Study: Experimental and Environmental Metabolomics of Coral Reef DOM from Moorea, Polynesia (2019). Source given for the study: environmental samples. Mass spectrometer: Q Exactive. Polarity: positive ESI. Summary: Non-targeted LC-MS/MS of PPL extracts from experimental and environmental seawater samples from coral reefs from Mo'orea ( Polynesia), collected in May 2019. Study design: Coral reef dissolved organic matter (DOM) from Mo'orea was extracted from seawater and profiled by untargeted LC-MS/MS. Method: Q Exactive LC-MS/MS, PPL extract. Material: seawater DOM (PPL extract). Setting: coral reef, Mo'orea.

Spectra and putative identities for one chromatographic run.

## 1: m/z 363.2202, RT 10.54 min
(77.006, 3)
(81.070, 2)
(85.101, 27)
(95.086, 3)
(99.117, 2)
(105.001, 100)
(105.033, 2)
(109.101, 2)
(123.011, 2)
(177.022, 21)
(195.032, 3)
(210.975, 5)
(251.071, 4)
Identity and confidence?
Main product ions: 177.022 C6H9O4S+, 105.001 C3H5O2S+, 85.101 C6H13+. Likely formula C18H34O5S ([M+H]+, ion C18H35O5S+). Likely class: Carboxylic acids and derivatives.
Possible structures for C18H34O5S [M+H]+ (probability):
- CCCCCCCCCCCCOC(=O)CCS(=O)CCC(=O)O (in silico) (12%)
- not listed (88%)

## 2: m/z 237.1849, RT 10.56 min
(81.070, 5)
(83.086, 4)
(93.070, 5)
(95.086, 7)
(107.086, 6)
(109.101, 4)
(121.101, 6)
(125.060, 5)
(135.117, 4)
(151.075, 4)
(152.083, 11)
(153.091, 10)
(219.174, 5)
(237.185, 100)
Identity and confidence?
Ion formula C15H25O2+; adduct and structure open.

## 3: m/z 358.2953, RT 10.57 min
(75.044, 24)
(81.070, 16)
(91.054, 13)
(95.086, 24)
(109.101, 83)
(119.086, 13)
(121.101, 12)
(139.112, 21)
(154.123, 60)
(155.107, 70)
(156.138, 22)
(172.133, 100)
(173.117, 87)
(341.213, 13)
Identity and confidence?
Main product ions: 173.117 C9H17O3+, 172.133 C9H18NO2+, 109.101 C8H13+. Ion formula C20H40NO4+; adduct and structure open.

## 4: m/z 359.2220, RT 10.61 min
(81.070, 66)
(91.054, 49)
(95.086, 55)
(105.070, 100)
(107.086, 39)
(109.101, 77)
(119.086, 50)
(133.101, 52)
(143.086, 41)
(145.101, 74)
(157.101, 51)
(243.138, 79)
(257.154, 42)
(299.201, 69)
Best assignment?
Fragments: 243.138 C16H19O2+, 105.070 C8H9+. Ion formula C22H31O4+; adduct and structure open.

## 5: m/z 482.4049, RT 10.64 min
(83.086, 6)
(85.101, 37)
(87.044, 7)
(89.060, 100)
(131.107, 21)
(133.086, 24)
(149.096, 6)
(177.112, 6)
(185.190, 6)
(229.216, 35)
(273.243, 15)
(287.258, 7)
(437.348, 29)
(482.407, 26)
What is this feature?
Main product ions: 437.348 C23H49O7+, 229.216 C14H29O2+, 85.101 C6H13+. Likely formula C25H52O7 ([M+NH4]+, ion C25H56NO7+).

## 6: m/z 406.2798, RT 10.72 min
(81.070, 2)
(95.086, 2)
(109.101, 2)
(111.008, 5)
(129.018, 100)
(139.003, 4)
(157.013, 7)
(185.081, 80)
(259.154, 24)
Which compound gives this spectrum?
Main product ions: 185.081 C9H13O4+, 129.018 C5H5O4+. Likely formula C20H36O7 ([M+NH4]+, ion C20H40NO7+). Likely class: Carboxylic acids and derivatives.
Possible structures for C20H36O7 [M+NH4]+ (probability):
- CCCCCCOC(=O)C(O)(CC(=O)OCCCC)CC(=O)OCCCC (28%)
- CCCCCCOC(=O)CC(O)(CC(=O)OCCCC)C(=O)OCCCC (in silico) (15%)
- tributyl 2-ethoxypropane-1,2,3-tricarboxylate, CCCCOC(=O)CC(CC(=O)OCCCC)(OCC)C(=O)OCCCC (4%)
- not listed (53%)

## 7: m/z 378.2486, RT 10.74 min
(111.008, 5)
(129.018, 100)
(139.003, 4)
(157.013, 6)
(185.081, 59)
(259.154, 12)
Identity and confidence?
Main product ions: 185.081 C9H13O4+, 129.018 C5H5O4+. Level 2: Tributyl citrate | C18H32O7 | [M+NH4]+ | C(C(=O)OCCCC)C(O)(CC(=O)OCCCC)C(=O)OCCCC No standard was run, so an isomer is possible.

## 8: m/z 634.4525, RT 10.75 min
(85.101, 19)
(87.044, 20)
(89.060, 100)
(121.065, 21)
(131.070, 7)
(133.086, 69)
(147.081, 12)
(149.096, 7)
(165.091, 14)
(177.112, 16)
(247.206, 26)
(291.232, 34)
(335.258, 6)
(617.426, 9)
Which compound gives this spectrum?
Main product ions: 291.232 C19H31O2+, 247.206 C17H27O+, 133.086 C6H13O3+, 89.060 C4H9O2+. [M+NH4]+, C33H60O10, CCCCCCCCCc1ccc(OCCOCCOCCOCCOCCOCCOCCOCCOCCO)cc1, Nonoxynol-9 [level 2] No standard was run, so an isomer is possible. (Benzenoids > Phenol ethers)

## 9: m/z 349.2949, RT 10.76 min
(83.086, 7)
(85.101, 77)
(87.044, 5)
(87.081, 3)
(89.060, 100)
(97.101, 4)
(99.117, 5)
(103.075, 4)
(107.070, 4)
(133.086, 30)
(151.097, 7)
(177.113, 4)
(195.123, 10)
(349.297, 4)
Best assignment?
Assigned ions: 195.123 C8H19O5+, 151.097 C6H15O4+, 85.101 C6H13+, 83.086 C6H11+. Ion formula C19H41O5+; adduct and structure open. Likely class: Organooxygen compounds.

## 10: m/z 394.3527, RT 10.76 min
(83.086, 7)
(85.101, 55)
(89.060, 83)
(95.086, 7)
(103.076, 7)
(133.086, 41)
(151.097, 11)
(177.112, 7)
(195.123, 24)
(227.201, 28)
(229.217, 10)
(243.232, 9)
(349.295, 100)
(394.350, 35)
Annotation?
Fragment formulas: 349.295 C19H41O5+, 195.123 C8H19O5+, 151.097 C6H15O4+, 103.076 C5H11O2+, 95.086 C7H11+, 85.101 C6H13+. Likely formula C21H44O5 ([M+NH4]+, ion C21H48NO5+). Likely class: Organooxygen compounds.

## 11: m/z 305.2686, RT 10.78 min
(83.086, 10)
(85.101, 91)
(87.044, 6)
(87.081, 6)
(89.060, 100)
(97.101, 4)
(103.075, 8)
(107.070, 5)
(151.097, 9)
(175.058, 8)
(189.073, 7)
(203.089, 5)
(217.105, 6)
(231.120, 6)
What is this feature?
Main product ions: 151.097 C6H15O4+, 103.075 C5H11O2+, 85.101 C6H13+, 83.086 C6H11+. Likely formula C17H36O4 ([M+H]+, ion C17H37O4+). Likely class: Organooxygen compounds.
Possible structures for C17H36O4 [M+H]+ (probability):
- CCCCCCCCCCOCCOCCOCC(C)O (in silico) (17%)
- CCCCCCCCCCOCCOCCOCCCO (in silico) (3%)
- not listed (80%)

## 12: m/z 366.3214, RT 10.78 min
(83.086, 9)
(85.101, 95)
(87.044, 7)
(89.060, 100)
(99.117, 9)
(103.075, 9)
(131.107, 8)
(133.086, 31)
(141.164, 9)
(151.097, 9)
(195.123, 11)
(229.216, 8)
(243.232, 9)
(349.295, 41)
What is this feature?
Likely formula C19H40O5 ([M+NH4]+, ion C19H44NO5+). Likely class: Organooxygen compounds.

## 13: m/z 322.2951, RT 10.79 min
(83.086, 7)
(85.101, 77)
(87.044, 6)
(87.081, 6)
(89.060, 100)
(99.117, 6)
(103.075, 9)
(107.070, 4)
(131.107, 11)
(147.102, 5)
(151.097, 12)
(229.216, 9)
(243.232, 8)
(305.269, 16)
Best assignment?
Fragments: 305.269 C17H37O4+, 151.097 C6H15O4+, 85.101 C6H13+. Likely formula C17H36O4 ([M+NH4]+, ion C17H40NO4+). Likely class: Organooxygen compounds.
Possible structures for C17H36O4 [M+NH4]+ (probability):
- CCCCCCCCCCOCCOCCOCC(C)O (in silico) (16%)
- not listed (84%)

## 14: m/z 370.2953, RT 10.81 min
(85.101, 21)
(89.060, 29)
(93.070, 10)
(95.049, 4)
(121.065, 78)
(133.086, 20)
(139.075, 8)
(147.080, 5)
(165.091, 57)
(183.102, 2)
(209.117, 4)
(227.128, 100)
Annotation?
Main product ions: 227.128 C12H19O4+, 165.091 C10H13O2+, 139.075 C8H11O2+, 121.065 C8H9O+, 93.070 C7H9+, 85.101 C6H13+. Likely formula C21H36O4 ([M+NH4]+, ion C21H40NO4+). Likely class: Phenol ethers.
Possible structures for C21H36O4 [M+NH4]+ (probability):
- CCCCCCC(C)(C)c1ccc(OCCOCCOCCO)cc1 (29%)
- not listed (71%)

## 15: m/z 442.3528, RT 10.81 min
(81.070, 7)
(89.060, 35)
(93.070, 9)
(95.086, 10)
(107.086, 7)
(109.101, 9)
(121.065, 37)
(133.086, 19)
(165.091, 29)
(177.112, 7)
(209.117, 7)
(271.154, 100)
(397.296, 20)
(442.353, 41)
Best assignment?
Ion formula C25H48NO5+; adduct and structure open.

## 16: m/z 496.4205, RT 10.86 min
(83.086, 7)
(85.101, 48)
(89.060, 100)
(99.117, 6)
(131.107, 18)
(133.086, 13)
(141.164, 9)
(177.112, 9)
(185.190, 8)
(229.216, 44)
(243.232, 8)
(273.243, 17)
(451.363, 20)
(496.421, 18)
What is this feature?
Fragment formulas: 451.363 C24H51O7+, 229.216 C14H29O2+, 85.101 C6H13+. Likely formula C26H54O7 ([M+NH4]+, ion C26H58NO7+).

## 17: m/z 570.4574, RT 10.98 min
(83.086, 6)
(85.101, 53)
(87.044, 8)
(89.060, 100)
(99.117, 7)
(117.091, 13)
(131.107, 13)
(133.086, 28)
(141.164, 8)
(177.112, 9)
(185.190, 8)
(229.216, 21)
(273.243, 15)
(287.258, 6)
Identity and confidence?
Main product ions: 229.216 C14H29O2+, 133.086 C6H13O3+, 89.060 C4H9O2+, 85.101 C6H13+. Likely formula C29H60O9 ([M+NH4]+, ion C29H64NO9+). Likely class: Organooxygen compounds.

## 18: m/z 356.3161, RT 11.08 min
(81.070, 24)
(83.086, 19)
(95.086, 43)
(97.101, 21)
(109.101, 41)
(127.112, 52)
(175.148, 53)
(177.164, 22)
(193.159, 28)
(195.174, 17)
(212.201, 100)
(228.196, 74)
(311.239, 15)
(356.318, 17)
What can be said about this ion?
Ion formula C21H42NO3+; adduct and structure open.

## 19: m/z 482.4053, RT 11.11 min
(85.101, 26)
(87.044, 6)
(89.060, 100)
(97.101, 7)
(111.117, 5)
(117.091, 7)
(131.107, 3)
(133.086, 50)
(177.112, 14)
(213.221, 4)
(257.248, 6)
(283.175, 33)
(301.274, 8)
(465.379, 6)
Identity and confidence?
Assigned ions: 283.175 C12H27O7+, 97.101 C7H13+, 85.101 C6H13+. Likely formula C25H52O7 ([M+NH4]+, ion C25H56NO7+). Likely class: Organooxygen compounds.
Possible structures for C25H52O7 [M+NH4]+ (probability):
- CCCCCCCCCCCCCOCCOCCOCCOCCOCCOCCO (30%)
- CC(C)CCCCCCCCCCOCCOCCOCCOCCOCCOCCO (9%)
- not listed (61%)

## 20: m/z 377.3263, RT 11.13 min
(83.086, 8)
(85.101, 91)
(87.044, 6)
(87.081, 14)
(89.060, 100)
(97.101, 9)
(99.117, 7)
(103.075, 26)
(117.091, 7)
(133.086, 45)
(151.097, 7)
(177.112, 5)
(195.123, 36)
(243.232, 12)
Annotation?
Fragment formulas: 243.232 C15H31O2+, 195.123 C8H19O5+, 103.075 C5H11O2+, 97.101 C7H13+, 87.081 C5H11O+, 85.101 C6H13+. Ion formula C21H45O5+; adduct and structure open.
